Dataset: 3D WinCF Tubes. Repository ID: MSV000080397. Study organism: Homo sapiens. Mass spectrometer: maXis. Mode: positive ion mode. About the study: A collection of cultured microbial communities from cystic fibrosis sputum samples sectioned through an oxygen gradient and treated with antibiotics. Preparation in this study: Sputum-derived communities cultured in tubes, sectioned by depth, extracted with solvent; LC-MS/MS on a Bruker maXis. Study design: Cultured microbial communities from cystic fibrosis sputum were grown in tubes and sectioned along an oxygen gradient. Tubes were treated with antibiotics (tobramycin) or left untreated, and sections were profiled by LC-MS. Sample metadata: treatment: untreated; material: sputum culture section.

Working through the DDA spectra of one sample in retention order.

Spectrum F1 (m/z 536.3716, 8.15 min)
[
109.1169   153
123.1168   285 (C9H15+)
128.1055   148 (C7H14NO+)
132.1017   150 (C6H14NO2+)
150.1080   148
175.1217   137
184.0180   155
192.1880   141
201.0572   162
263.1069   166
284.0838   141
284.2983   155
356.1949   169
364.3604   187
385.1649   141
385.3366   173
395.3536   999 (C25H47O3+ (loss of C2H8NO4P))
396.3579   308
]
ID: Level 3: LPE 22:1 | C27H54NO7P | [M+H]+.

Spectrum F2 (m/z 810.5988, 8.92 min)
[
146.9822   186 (C2H5NaO4P+)
147.9871   53
184.0742   999
264.2691   33
605.5441   39
606.5573   40
626.5829   36
627.5333   161
628.5375   80
629.4784   87
630.4728   63
750.5908   56
751.5250   126 (C41H77NaO8P+ (loss of C3H9N))
752.5257   115
753.4683   89
804.6696   32
808.5905   33
810.5963   235
]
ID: Composition C44H86NNaO8P+; not identified further.

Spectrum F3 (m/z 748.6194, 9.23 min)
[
97.1017   58 (C7H13+)
98.9834   116 (H4O4P+)
123.1197   65
137.1305   60
139.1468   64 (C10H19+)
146.8310   64
164.0056   64
174.1366   66
184.0737   999
185.0778   193
361.2778   57
385.2371   125
386.2373   78
567.5551   64
575.5027   102
577.5001   71
604.5364   88 (C35H75NO4P+ (loss of C7H12O3))
605.5475   140 (C39H73O4+ (loss of C3H14NO3P))
]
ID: Level 3: PC O-34:0 | C42H86NO7P | [M+H]+.

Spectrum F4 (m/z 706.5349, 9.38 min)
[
122.1072   41
124.9970   39
161.9173   41
184.0741   999
184.1072   41
185.0788   123
195.1346   38
234.2455   38
268.2730   40
282.2810   44
302.8415   39
506.3496   38
558.4900   38
563.5109   142 (C33H72O4P+ (loss of C5H5NO4))
564.5092   53 (C32H71NO4P+ (loss of C6H6O4))
565.5068   50
703.4777   68
706.5263   67
]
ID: Level 3: PC 30:0 | C38H76NO8P | [M+H]+.

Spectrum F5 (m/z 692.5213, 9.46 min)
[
95.0881   297
115.0853   235
122.9720   157
137.1352   181
177.1002   164
220.2204   164
239.2350   380 (C16H31O+)
264.2593   166
311.2637   271
354.2331   200
549.4894   999 (C35H65O4+ (loss of C2H10NO4P))
550.4919   297
551.4990   630 (C35H67O4+ (loss of C2H8NO4P))
552.5060   335
649.3911   162
689.4966   319
690.5082   333
692.5148   188
]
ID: [M+H]+ of PE 32:0, C37H74NO8P (rule-based lipid annotation).

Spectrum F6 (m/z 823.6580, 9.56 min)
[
104.1091   32
146.9877   37
184.0744   267
189.1170   34
224.1374   39
246.0145   36
331.0248   35
412.3358   43
423.3252   999
423.7564   39
424.3277   371
425.3287   62
441.3375   265 (C29H45O3+)
442.3381   58
464.3498   35
469.3779   35
763.5120   36
820.5696   44
]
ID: Composition C54H88NaO4+; not identified further. Class: Steroids and steroid derivatives.
